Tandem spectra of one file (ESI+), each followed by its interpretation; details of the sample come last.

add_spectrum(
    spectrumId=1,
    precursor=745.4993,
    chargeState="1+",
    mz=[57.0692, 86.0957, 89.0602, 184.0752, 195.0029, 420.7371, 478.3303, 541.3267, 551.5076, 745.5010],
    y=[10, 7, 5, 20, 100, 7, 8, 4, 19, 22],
    ion=["C4H9+", "", "", "", "C3H9NaO6P+", "", "", "C27H51NaO7P+", "", "precursor"]
)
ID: Tentative composition C38H75NaO10P+. RT 15.9 min.

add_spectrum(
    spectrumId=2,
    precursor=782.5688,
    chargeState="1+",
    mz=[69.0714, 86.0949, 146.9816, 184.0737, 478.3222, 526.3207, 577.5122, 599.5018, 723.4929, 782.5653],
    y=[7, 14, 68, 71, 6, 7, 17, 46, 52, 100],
    ion=["", "", "C2H5NaO4P+", "", "", "", "", "", "C39H73NaO8P+", "precursor"]
)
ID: Composition C42H82NNaO8P+; not identified further. Class: Glycerophospholipids. RT 15.7 min.

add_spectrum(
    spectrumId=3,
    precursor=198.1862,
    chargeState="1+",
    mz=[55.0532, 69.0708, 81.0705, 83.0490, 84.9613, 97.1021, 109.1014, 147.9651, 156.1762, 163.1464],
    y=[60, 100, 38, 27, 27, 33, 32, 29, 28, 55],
    ion=["C4H7+", "C5H9+", "C6H9+", "C5H7O+", "", "C7H13+", "C8H13+", "", "", ""]
)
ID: Composition C12H24NO+; not identified further. RT 13.2 min.

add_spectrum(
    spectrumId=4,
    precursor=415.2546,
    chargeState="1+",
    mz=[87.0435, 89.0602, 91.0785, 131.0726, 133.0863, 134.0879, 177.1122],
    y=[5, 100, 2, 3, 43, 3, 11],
    ion=["C4H7O2+", "C4H9O2+", "", "", "C6H13O3+", "", "C8H17O4+"]
)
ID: Nonaethylene glycol, OCCOCCOCCOCCOCCOCCOCCOCCOCCO; C18H38O10, [M+H]+. No standard was run. RT 8.0 min.
Chance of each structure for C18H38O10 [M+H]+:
- Nonaethylene glycol, OCCOCCOCCOCCOCCOCCOCCOCCOCCO: 0.91
- none of these: 0.09

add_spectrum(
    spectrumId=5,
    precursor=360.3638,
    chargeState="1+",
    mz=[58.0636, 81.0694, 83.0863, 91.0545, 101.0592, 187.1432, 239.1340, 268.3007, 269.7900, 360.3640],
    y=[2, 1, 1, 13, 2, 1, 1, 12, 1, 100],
    ion=["", "C6H9+", "C6H11+", "C7H7+", "", "", "", "C18H38N+", "", "precursor"]
)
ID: Cetalkonium, CCCCCCCCCCCCCCCC[N+](C)(C)Cc1ccccc1 or a close isomer (C25H46N, [M]+). Class: Benzene and substituted derivatives. RT 16.1 min.
Chance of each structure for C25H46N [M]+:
- Cetalkonium, CCCCCCCCCCCCCCCC[N+](C)(C)Cc1ccccc1: 0.93
- none of these: 0.07

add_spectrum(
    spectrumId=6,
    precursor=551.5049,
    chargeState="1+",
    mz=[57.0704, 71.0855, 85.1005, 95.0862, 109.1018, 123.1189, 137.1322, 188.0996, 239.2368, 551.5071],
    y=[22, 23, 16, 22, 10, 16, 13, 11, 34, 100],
    ion=["C4H9+", "C5H11+", "C6H13+", "C7H11+", "C8H13+", "", "C10H17+", "", "C16H31O+", "precursor"]
)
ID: Composition C35H67O4+; not identified further. Class: Glycerolipids. RT 16.5 min.

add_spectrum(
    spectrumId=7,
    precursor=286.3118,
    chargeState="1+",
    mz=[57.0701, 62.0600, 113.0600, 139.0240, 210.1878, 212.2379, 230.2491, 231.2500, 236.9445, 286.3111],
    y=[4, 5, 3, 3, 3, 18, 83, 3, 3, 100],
    ion=["C4H9+", "C2H8NO+", "", "", "", "C14H30N+", "C14H32NO+", "", "", "precursor"]
)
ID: Likely formula C18H39NO ([M+H]+, ion C18H40NO+). RT 14.3 min.

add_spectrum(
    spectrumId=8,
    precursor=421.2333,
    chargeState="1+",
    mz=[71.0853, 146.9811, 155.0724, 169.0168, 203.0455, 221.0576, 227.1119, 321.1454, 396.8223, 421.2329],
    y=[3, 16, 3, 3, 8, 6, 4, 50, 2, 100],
    ion=["C5H11+", "C2H5NaO4P+", "", "", "", "", "", "C12H27NaO6P+", "", "precursor"]
)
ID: Likely formula C18H39O7P ([M+Na]+, ion C18H39NaO7P+). Class: Organic phosphoric acids and derivatives. RT 16.1 min.
Chance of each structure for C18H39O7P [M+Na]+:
- Tri(butoxyethyl)phosphate, CCCCOCCOP(=O)(OCCOCCCC)OCCOCCCC: 0.16
- none of these: 0.84

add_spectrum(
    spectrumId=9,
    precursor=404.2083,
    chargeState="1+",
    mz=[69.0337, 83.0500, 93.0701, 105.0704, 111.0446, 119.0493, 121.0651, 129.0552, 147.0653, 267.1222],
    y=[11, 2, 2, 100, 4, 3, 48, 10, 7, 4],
    ion=["C4H5O+", "", "", "C8H9+", "C6H7O2+", "", "C8H9O+", "C6H9O3+", "C6H11O4+", ""]
)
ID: Likely formula C22H26O6 ([M+NH4]+, ion C22H30NO6+). RT 13.3 min.
Chance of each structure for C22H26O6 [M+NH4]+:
- Cc1ccc(C2OC3COC(c4ccc(C)cc4)OC3C(C(O)CO)O2)cc1: 0.31
- Cc1ccc(C2OCC(C(O)C(O)C3COC(c4ccc(C)cc4)O3)O2)cc1: 0.09
- Cc1ccccc1C1OC2COC(c3ccccc3C)OC2C(C(O)CO)O1: 0.04
- Cc1ccc(C2OCC(C3OC(c4ccc(C)cc4)OC3C(O)CO)O2)cc1: 0.03
- none of these: 0.53

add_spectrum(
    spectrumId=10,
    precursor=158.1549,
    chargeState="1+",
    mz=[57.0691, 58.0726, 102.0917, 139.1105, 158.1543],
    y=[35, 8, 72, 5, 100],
    ion=["C4H9+", "", "C5H12NO+", "", "precursor"]
)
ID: Likely formula C9H19NO ([M+H]+, ion C9H20NO+). RT 13.0 min.
Chance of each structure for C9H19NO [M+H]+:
- N,N-dibutylformamide, CCCCN(C=O)CCCC: 0.42
- N-tert-butyl-2,2-dimethylpropanamide, CC(C)(C)NC(=O)C(C)(C)C: 0.08
- none of these: 0.50

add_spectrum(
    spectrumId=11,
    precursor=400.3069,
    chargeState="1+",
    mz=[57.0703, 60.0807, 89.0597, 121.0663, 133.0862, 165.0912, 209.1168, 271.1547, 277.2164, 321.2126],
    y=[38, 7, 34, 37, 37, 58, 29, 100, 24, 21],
    ion=["C4H9+", "", "", "", "", "C10H13O2+", "C12H17O3+", "C14H23O5+", "", ""]
)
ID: Composition C22H42NO5+; not identified further. Class: Benzene and substituted derivatives. RT 16.5 min.

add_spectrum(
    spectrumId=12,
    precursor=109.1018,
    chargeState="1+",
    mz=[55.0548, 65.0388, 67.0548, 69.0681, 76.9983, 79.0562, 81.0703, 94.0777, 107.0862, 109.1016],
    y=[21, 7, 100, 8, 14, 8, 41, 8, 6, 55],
    ion=["C4H7+", "C5H5+", "C5H7+", "", "", "", "C6H9+", "", "", "precursor"]
)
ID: Composition C8H13+; not identified further. RT 9.4 min.

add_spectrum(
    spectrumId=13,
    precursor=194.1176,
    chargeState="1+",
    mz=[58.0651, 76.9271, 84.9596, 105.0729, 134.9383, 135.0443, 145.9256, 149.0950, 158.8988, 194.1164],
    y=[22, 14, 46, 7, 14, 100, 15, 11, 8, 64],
    ion=["C3H8N+", "", "", "", "", "C8H7O2+", "", "C10H13O+", "", "precursor"]
)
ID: Composition C11H16NO2+; not identified further. RT 3.7 min.
Chance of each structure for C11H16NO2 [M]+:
- (4-carboxyphenyl)methyl-trimethylazanium, C[N+](C)(C)Cc1ccc(C(=O)O)cc1: 0.52
- (3-carboxyphenyl)methyl-trimethylazanium, C[N+](C)(C)Cc1cccc(C(=O)O)c1: 0.05
- none of these: 0.43

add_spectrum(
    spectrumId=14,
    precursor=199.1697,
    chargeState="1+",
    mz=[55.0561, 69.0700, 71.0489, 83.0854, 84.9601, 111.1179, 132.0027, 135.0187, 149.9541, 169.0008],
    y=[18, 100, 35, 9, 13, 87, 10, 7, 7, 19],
    ion=["", "C5H9+", "C4H7O+", "C6H11+", "", "C8H15+", "", "", "", ""]
)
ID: Composition C12H23O2+; not identified further. RT 16.4 min.
Chance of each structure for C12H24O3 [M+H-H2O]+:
- CC(C)C(=O)OCC(C)(C)C(O)C(C)C: 0.16
- none of these: 0.84

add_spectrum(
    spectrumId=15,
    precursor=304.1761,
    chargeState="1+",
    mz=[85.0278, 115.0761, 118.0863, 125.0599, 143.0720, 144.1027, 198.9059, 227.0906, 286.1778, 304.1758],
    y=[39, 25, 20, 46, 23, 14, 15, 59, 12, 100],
    ion=["C4H5O2+", "C6H11O2+", "C5H12NO2+", "C7H9O2+", "C10H9N+•", "C7H14NO2+", "", "C11H15O5+", "", "precursor"]
)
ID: Lipid: CAR 7:1;O2 (C14H25NO6, [M+H]+). RT 5.1 min.

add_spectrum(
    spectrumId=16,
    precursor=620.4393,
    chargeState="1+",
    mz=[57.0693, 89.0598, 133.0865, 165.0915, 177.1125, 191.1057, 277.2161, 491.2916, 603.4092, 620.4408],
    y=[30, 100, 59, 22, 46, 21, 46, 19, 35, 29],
    ion=["C4H9+", "C4H9O2+", "C6H13O3+", "C10H13O2+", "C8H17O4+", "C12H15O2+", "C18H29O2+", "", "C32H59O10+", "precursor"]
)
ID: Likely formula C32H58O10 ([M+NH4]+, ion C32H62NO10+). RT 16.6 min.
Chance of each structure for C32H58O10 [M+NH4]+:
- CCCCCCCCc1ccc(OCCOCCOCCOCCOCCOCCOCCOCCOCCO)cc1: 0.43
- CC(C)CCCCCc1ccc(OCCOCCOCCOCCOCCOCCOCCOCCOCCO)cc1: 0.10
- none of these: 0.47

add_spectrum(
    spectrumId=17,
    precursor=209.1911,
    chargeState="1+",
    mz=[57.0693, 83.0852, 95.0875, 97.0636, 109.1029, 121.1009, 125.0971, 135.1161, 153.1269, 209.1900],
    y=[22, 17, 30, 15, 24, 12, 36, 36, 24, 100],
    ion=["C4H9+", "C6H11+", "", "", "", "C9H13+", "C8H13O+", "C10H15+", "C10H17O+", "precursor"]
)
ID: Composition C14H25O+; not identified further. RT 14.7 min.

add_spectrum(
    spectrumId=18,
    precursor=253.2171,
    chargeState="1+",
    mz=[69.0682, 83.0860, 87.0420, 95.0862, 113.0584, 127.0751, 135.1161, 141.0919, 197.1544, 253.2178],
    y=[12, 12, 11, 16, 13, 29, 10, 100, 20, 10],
    ion=["", "C6H11+", "", "C7H11+", "", "C7H11O2+", "C10H15+", "C8H13O2+", "C12H21O2+", "precursor"]
)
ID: Composition C16H29O2+; not identified further. RT 15.0 min.

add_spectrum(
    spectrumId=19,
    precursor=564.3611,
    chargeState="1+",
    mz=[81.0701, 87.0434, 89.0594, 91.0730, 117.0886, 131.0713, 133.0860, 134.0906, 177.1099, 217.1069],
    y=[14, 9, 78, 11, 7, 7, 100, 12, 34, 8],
    ion=["C6H9+", "C4H7O2+", "C4H9O2+", "", "", "C6H11O3+", "C6H13O3+", "", "", "C10H17O5+"]
)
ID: dodecaethylene glycol, OCCOCCOCCOCCOCCOCCOCCOCCOCCOCCOCCOCCO; C24H50O13, [M+NH4]+. No standard was run. Class: Organooxygen compounds. RT 9.1 min.
Chance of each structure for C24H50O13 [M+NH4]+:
- dodecaethylene glycol, OCCOCCOCCOCCOCCOCCOCCOCCOCCOCCOCCOCCO: 0.93
- none of these: 0.07

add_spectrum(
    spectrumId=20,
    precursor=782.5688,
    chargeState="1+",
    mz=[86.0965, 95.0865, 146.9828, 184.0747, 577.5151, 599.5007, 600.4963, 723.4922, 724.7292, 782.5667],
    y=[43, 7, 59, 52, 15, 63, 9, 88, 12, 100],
    ion=["C5H12N+", "C7H11+", "", "C12H10NO+", "", "", "C36H67NNaO4+", "C39H73NaO8P+", "", "precursor"]
)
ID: Lipid PC 34:1 (C42H82NO8P, [M+Na]+); chains and positions are not fixed. RT 16.2 min.

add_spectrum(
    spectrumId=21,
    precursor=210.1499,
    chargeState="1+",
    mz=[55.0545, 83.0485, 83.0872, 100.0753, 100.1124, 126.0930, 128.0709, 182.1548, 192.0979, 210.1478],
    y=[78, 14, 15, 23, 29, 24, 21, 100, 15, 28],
    ion=["C4H7+", "C5H7O+", "", "C5H10NO+", "C6H14N+", "", "C6H10NO2+", "C11H20NO+", "", "precursor"]
)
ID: Composition C12H20NO2+; not identified further. RT 11.1 min.

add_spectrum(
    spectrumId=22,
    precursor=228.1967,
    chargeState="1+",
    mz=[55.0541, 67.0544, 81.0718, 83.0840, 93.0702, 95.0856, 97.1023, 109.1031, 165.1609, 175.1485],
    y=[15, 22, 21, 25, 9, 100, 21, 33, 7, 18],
    ion=["C4H7+", "C5H7+", "", "", "C7H9+", "C7H11+", "", "", "", "C13H19+"]
)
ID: Composition C13H26NO2+; not identified further. RT 13.2 min.

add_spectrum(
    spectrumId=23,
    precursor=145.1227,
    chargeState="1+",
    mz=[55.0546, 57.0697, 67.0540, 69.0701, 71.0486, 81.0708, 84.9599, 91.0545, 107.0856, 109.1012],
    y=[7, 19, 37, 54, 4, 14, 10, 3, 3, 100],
    ion=["C4H7+", "C4H9+", "C5H7+", "C5H9+", "", "C6H9+", "", "", "", "C8H13+"]
)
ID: Likely formula C8H16O2 ([M+H]+, ion C8H17O2+). RT 9.5 min.

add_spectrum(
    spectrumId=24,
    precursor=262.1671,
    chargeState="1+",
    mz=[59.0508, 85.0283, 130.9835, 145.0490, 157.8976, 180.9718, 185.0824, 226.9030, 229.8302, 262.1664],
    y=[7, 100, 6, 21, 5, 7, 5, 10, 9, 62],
    ion=["", "C4H5O2+", "", "C6H9O4+", "", "", "", "", "", "precursor"]
)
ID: acylcarnitine; CAR 5:0;O; C12H23NO5; [M+H]+. RT 3.4 min.

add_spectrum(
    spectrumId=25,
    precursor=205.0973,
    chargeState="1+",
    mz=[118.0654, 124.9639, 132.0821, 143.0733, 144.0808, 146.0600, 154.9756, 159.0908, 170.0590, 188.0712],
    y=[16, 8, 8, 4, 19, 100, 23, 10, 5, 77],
    ion=["C8H8N+", "", "", "", "C10H10N+", "C9H8NO+", "", "C10H11N2+", "C11H8NO+", "C11H10NO2+"]
)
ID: [M+H]+ of Tryptophan (C11H12N2O2); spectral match. c1ccc2[nH]cc(CC(N)C(=O)O)c2c1 Ambiguous: O=C(O)CNCc1c[nH]c2ccccc12 fits too. RT 5.5 min.

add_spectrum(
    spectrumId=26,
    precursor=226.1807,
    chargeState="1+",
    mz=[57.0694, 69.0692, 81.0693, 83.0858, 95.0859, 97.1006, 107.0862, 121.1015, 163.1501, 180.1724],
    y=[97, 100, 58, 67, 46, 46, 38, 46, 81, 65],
    ion=["C4H9+", "C5H9+", "C6H9+", "C6H11+", "C7H11+", "C7H13+", "C8H11+", "C9H13+", "", ""]
)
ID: Composition C13H24NO2+; not identified further. RT 13.2 min.

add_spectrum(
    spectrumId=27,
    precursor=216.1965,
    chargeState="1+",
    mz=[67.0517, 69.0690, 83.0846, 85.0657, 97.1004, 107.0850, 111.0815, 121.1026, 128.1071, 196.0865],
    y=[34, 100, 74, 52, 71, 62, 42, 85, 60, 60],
    ion=["", "C5H9+", "C6H11+", "C5H9O+", "C7H13+", "C8H11+", "", "", "C7H14NO+", ""]
)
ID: Composition C12H26NO2+; not identified further. RT 12.6 min.
Chance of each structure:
- gamma-Dodecalactone, CCCCCCCCC1CCC(=O)O1 as [M+NH4]+: 0.07
- 12-Aminododecanoic acid, NCCCCCCCCCCCC(=O)O as [M+H]+: 0.03
- none of these: 0.90

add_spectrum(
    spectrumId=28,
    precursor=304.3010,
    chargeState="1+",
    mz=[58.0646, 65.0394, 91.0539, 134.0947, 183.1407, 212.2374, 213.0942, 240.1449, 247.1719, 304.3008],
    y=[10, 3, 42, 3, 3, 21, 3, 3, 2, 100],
    ion=["C3H8N+", "C5H5+", "C7H7+", "", "", "C14H30N+", "", "", "", "precursor"]
)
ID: Benzododecinium, CCCCCCCCCCCC[N+](C)(C)Cc1ccccc1 or a close isomer (C21H38N, [M]+). Class: Benzene and substituted derivatives. RT 14.4 min.
Chance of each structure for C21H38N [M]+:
- Benzododecinium, CCCCCCCCCCCC[N+](C)(C)Cc1ccccc1: 0.93
- none of these: 0.07

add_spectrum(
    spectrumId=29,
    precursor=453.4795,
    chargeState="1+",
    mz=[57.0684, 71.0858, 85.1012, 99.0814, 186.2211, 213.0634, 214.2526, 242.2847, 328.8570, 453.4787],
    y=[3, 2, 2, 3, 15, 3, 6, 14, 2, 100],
    ion=["", "C5H11+", "C6H13+", "C6H11O+", "C12H28N+", "", "C14H32N+", "C16H36N+", "", "precursor"]
)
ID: Likely formula C29H60N2O ([M+H]+, ion C29H61N2O+). Class: Organic carbonic acids and derivatives. RT 16.4 min.
Chance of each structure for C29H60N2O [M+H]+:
- 1-dodecyl-3-hexadecylurea, CCCCCCCCCCCCCCCCNC(=O)NCCCCCCCCCCCC: 0.56
- none of these: 0.44

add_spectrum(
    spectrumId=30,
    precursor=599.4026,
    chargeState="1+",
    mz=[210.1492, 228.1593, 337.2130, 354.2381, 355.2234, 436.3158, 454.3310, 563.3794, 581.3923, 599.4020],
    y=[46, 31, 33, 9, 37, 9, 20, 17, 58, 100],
    ion=["C12H20NO2+", "C12H22NO3+", "C18H29N2O4+", "C18H32N3O4+", "C18H31N2O5+", "C24H42N3O4+", "C29H44NO3+", "C30H51N4O6+", "C30H53N4O7+", "precursor"]
)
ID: Likely formula C30H54N4O8 ([M+H]+, ion C30H55N4O8+). RT 10.5 min.
Chance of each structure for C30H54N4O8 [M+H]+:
- O=C(O)CCCCC(=O)NCCCCCCNC(=O)CCCCC(=O)NCCCCCCNC(=O)CCCCC(=O)O (in silico): 0.10
- none of these: 0.90

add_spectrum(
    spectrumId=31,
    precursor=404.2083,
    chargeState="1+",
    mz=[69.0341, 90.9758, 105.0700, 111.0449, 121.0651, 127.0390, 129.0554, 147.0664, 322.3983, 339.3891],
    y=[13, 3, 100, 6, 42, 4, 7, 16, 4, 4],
    ion=["C4H5O+", "", "C8H9+", "C6H7O2+", "C8H9O+", "C6H7O3+", "C6H9O3+", "", "", ""]
)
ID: Composition C22H30NO6+; not identified further. RT 14.1 min.

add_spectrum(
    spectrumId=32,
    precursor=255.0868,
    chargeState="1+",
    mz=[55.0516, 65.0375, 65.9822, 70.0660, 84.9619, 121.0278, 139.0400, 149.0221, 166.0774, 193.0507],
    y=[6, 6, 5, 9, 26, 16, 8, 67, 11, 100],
    ion=["", "C5H5+", "", "", "", "C7H5O2+", "C7H7O3+", "", "", "C10H9O4+"]
)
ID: Likely formula C12H14O6 ([M+H]+, ion C12H15O6+). RT 9.0 min.
Chance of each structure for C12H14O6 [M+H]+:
- Bis(2-Hydroxyethyl) terephthalate, O=C(OCCO)c1ccc(C(=O)OCCO)cc1: 0.37
- bis(2-hydroxyethyl) benzene-1,2-dicarboxylate, O=C(OCCO)c1ccccc1C(=O)OCCO: 0.09
- 2-[2-(2-hydroxyethoxy)ethoxycarbonyl]benzoic acid, O=C(O)c1ccccc1C(=O)OCCOCCO: 0.05
- 4-[2-(2-hydroxyethoxy)ethoxycarbonyl]benzoic acid, O=C(O)c1ccc(C(=O)OCCOCCO)cc1: 0.04
- none of these: 0.45

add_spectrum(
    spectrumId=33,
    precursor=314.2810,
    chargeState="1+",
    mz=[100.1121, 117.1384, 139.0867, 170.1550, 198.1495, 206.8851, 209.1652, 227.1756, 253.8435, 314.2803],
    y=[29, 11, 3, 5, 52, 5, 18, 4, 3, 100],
    ion=["C6H14N+", "C6H17N2+", "C7H11N2O+", "C10H20NO+", "C11H20NO2+", "", "", "C12H23N2O2+", "", "precursor"]
)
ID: Likely formula C17H35N3O2 ([M+H]+, ion C17H36N3O2+). RT 9.0 min.
Chance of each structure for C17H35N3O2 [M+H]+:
- CCCCCNC(=O)CCCCC(=O)NCCCCCCN (in silico): 0.20
- none of these: 0.80

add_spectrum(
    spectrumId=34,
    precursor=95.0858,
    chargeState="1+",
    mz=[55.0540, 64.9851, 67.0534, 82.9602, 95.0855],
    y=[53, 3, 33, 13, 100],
    ion=["C4H7+", "", "C5H7+", "", "precursor"]
)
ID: Composition C7H11+; not identified further. RT 14.7 min.

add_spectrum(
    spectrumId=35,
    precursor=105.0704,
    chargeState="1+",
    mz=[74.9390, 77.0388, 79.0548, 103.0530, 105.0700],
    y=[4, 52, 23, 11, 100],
    ion=["", "C6H5+", "C6H7+", "", "precursor"]
)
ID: Composition C8H9+; not identified further. RT 13.3 min.

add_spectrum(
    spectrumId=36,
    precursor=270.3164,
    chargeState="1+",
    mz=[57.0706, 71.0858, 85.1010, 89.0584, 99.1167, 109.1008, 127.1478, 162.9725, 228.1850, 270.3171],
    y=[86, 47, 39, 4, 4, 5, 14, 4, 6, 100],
    ion=["C4H9+", "C5H11+", "C6H13+", "", "C7H15+", "", "C9H19+", "", "", "precursor"]
)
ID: Composition C18H40N+; not identified further. Class: Organonitrogen compounds. RT 16.5 min.

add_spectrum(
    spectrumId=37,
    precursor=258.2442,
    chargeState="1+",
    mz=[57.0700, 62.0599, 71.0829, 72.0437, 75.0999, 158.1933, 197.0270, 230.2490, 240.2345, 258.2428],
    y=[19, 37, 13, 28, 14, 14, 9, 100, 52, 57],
    ion=["C4H9+", "C2H8NO+", "", "C3H6NO+", "", "", "", "C14H32NO+", "", "precursor"]
)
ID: Likely formula C15H31NO2 ([M+H]+, ion C15H32NO2+). RT 16.5 min.
Chance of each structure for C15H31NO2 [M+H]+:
- CCCCCCCCCCCCN(C=O)CCO (in silico): 0.20
- none of these: 0.80

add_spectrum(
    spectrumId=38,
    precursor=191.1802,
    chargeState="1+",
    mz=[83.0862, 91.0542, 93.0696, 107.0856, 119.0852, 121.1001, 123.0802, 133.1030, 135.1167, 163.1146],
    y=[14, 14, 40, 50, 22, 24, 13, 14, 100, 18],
    ion=["C6H11+", "C7H7+", "C7H9+", "C8H11+", "C9H11+", "C9H13+", "", "", "C10H15+", ""]
)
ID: Composition C14H23+; not identified further. RT 14.7 min.

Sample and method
Source: Mus musculus
MS platform: 6545 Q-TOF LC/MS
Sample metadata: material: bronchoalveolar lavage fluid; latitude and longitude as deposited: 40.00 N, 83.02 W; treatment: ARDS, sham treatment; health: ARDS; extract: chloroform-methanol-water (1:3:1)
Title: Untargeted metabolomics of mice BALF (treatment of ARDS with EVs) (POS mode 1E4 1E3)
Keywords: BALF, Mouse, ARDS, lung inflammation, Extracellular vesicles
